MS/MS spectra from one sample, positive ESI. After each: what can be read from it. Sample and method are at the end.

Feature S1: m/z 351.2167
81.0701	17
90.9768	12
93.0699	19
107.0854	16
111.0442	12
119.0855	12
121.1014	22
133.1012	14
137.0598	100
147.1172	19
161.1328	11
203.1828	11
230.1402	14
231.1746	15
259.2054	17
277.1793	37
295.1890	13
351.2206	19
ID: Ion formula C20H31O5+; adduct and structure open. (p = 0.99). Elutes at 245 s.
Peak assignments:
  m/z 351.2206 C20H31O5+ (precursor)
  m/z 295.1890 C17H27O4+ loss of C3H4O
  m/z 277.1793 C17H25O3+ loss of C3H6O2
  m/z 259.2054 C18H27O+ loss of C2H4O4
  m/z 231.1746 C16H23O+ loss of C4H8O4
  m/z 161.1328 C12H17+ loss of C8H14O5
  m/z 147.1172 C11H15+
  m/z 137.0598 C8H9O2+
  m/z 133.1012 C10H13+
  m/z 121.1014 C9H13+
  m/z 119.0855 C9H11+
  m/z 111.0442 C6H7O2+
  m/z 107.0854 C8H11+
  m/z 93.0699 C7H9+
  m/z 81.0701 C6H9+

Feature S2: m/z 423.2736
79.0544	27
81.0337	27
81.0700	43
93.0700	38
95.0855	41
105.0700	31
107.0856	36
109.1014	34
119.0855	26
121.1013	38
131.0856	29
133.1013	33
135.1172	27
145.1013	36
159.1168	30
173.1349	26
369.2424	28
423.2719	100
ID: Ion formula C24H39O6+; adduct and structure open. (p = 0.99). Elutes at 304 s.
Peak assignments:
  m/z 423.2719 C24H39O6+ (precursor)
  m/z 369.2424 C24H33O3+ loss of 3 H2O
  m/z 159.1168 C12H15+
  m/z 145.1013 C11H13+
  m/z 135.1172 C10H15+
  m/z 133.1013 C10H13+
  m/z 131.0856 C10H11+
  m/z 121.1013 C9H13+
  m/z 119.0855 C9H11+
  m/z 109.1014 C8H13+
  m/z 107.0856 C8H11+
  m/z 105.0700 C8H9+
  m/z 95.0855 C7H11+
  m/z 93.0700 C7H9+
  m/z 81.0700 C6H9+
  m/z 81.0337 C5H5O+
  m/z 79.0544 C6H7+

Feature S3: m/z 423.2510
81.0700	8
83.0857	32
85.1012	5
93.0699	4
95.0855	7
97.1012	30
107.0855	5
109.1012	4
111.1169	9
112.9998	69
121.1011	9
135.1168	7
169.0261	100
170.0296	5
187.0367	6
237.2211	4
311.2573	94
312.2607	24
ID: C20H40O7P+; most likely C20H39O7P as [M+H]+. No structure assigned. (p = 0.94). Elutes at 320 s.
Chance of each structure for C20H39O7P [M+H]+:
  CCCCCCC=CCCCCCCCC(=O)OCC(O)COP(=O)(O)OC (in silico) 0.18
  other 0.82
Peak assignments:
  m/z 311.2573 C19H35O3+ loss of CH5O4P
  m/z 237.2211 C16H29O+ loss of C4H11O6P
  m/z 187.0367 C4H12O6P+
  m/z 169.0261 C4H10O5P+
  m/z 135.1168 C10H15+
  m/z 121.1011 C9H13+
  m/z 112.9998 CH6O4P+
  m/z 111.1169 C8H15+
  m/z 109.1012 C8H13+
  m/z 107.0855 C8H11+
  m/z 97.1012 C7H13+
  m/z 95.0855 C7H11+
  m/z 93.0699 C7H9+
  m/z 85.1012 C6H13+
  m/z 83.0857 C6H11+
  m/z 81.0700 C6H9+

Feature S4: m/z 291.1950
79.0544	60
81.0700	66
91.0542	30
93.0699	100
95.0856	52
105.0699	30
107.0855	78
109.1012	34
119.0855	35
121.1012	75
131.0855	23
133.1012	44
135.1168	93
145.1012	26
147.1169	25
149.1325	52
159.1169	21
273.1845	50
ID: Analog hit: FA 18:3;O | [M+H-H2O]+ | delta +13.9793 | +O -H2. That gives C18H27O3+. Probably CH2 oxidized to a carbonyl; the site is not known. The link is tentative. Elutes at 321 s.
Peak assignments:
  m/z 273.1845 C18H25O2+ loss of H2O
  m/z 159.1169 C12H15+ loss of C6H12O3
  m/z 149.1325 C11H17+ loss of C7H10O3
  m/z 147.1169 C11H15+ loss of C7H12O3
  m/z 145.1012 C11H13+ loss of C7H14O3
  m/z 135.1168 C10H15+ loss of C8H12O3
  m/z 133.1012 C10H13+ loss of C8H14O3
  m/z 131.0855 C10H11+ loss of C8H16O3
  m/z 121.1012 C9H13+ loss of C9H14O3
  m/z 119.0855 C9H11+ loss of C9H16O3
  m/z 109.1012 C8H13+ loss of C10H14O3
  m/z 107.0855 C8H11+ loss of C10H16O3
  m/z 105.0699 C8H9+ loss of C10H18O3
  m/z 95.0856 C7H11+ loss of C11H16O3
  m/z 93.0699 C7H9+ loss of C11H18O3
  m/z 91.0542 C7H7+
  m/z 81.0700 C6H9+
  m/z 79.0544 C6H7+

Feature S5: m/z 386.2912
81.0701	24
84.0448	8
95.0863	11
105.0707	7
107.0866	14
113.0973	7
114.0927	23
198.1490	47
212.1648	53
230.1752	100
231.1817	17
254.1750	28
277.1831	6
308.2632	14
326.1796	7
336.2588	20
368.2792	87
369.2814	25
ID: Best ion formula, uncertain: C21H40NO5+. (p = 0.79). Elutes at 243 s.
Peak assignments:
  m/z 368.2792 C21H38NO4+ loss of H2O
  m/z 254.1750 C14H24NO3+ loss of C7H16O2
  m/z 230.1752 C12H24NO3+ loss of C9H16O2
  m/z 212.1648 C12H22NO2+ loss of C9H18O3
  m/z 198.1490 C11H20NO2+ loss of C10H20O3
  m/z 105.0707 C8H9+
  m/z 95.0863 C7H11+
  m/z 84.0448 C4H6NO+
  m/z 81.0701 C6H9+

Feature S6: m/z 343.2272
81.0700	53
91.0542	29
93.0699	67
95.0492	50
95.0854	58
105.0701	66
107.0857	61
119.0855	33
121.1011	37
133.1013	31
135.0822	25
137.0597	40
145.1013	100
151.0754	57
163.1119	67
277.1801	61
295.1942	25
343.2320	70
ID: Ion formula C22H31O3+; adduct and structure open. (p = 1.00). Elutes at 298 s.
Peak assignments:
  m/z 277.1801 C17H25O3+ loss of C5H6
  m/z 163.1119 C11H15O+ loss of C11H16O2
  m/z 151.0754 C9H11O2+ loss of C13H20O
  m/z 145.1013 C11H13+ loss of C11H18O3
  m/z 137.0597 C8H9O2+
  m/z 133.1013 C10H13+
  m/z 121.1011 C9H13+
  m/z 119.0855 C9H11+
  m/z 107.0857 C8H11+
  m/z 105.0701 C8H9+
  m/z 95.0854 C7H11+
  m/z 95.0492 C6H7O+
  m/z 93.0699 C7H9+
  m/z 91.0542 C7H7+
  m/z 81.0700 C6H9+

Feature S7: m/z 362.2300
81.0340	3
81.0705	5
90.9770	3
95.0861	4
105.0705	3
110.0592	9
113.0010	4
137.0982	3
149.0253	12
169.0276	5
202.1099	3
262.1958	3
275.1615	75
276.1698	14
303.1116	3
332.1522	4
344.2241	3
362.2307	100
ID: Ion formula C19H33NNaO4+; adduct and structure open. This ion alone may not settle the call. (p = 0.97). Elutes at 228 s.
Peak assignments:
  m/z 362.2307 C19H33NNaO4+ (precursor)
  m/z 275.1615 C15H24NaO3+ loss of C4H9NO
  m/z 110.0592 C6H8NO+
  m/z 95.0861 C7H11+
  m/z 81.0705 C6H9+
  m/z 81.0340 C5H5O+

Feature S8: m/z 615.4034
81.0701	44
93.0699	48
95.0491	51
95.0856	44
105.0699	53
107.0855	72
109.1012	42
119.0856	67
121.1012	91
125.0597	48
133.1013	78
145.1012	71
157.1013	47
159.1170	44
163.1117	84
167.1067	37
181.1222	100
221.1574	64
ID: Best ion formula, uncertain: C40H55O5+. (p = 0.68). Elutes at 315 s.
Peak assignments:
  m/z 181.1222 C11H17O2+
  m/z 167.1067 C10H15O2+
  m/z 163.1117 C11H15O+
  m/z 159.1170 C12H15+
  m/z 157.1013 C12H13+
  m/z 145.1012 C11H13+
  m/z 133.1013 C10H13+
  m/z 125.0597 C7H9O2+
  m/z 121.1012 C9H13+
  m/z 119.0856 C9H11+
  m/z 109.1012 C8H13+
  m/z 107.0855 C8H11+
  m/z 105.0699 C8H9+
  m/z 95.0856 C7H11+
  m/z 95.0491 C6H7O+
  m/z 93.0699 C7H9+
  m/z 81.0701 C6H9+

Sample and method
Sample origin: Zea mays with Bacillus subtilis
MS platform: Q-Exactive
Preparation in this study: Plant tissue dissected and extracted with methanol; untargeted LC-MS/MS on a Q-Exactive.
Material: corn plant tissue
Extract: methanol
Treatment: Bacillus subtilis inoculation
Project: Corn-Bacillus Interaction V
Tags: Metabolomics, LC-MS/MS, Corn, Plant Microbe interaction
